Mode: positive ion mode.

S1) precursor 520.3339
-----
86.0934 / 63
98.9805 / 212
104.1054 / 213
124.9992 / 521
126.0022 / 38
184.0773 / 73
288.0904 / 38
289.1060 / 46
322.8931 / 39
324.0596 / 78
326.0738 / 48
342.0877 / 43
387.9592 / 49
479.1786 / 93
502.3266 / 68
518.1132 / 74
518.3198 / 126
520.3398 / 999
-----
The ion is C26H51NO7P+. Likely class: Glycerophospholipids. Observed at 563 s.
Annotated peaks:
  520.3398 C26H51NO7P+ precursor
  502.3266 C26H49NO6P+ (H2O lost)
  124.9992 C2H6O4P+
  104.1054 C5H14NO+

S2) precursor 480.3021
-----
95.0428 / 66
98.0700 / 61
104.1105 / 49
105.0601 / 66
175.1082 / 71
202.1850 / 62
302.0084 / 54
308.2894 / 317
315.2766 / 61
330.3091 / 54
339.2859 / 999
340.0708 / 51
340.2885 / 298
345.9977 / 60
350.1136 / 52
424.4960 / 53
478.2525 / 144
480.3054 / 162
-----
Level 3: LPE 18:1 | C23H46NO7P | [M+H]+. Observed at 588 s.
Annotated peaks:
  480.3054 C23H47NO7P+ precursor
  339.2859 C21H39O3+

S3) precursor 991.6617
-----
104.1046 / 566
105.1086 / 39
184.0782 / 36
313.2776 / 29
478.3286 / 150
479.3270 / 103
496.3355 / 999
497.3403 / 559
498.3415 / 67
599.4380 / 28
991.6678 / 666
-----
The ion is C48H101N2O14P2+. Likely class: Glycerophospholipids. Observed at 590 s.
Annotated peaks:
  991.6678 C48H101N2O14P2+ precursor
  496.3355 C24H51NO7P+

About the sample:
Organism or sample type: Homo sapiens
MS platform: micrOTOF-Q II
Title: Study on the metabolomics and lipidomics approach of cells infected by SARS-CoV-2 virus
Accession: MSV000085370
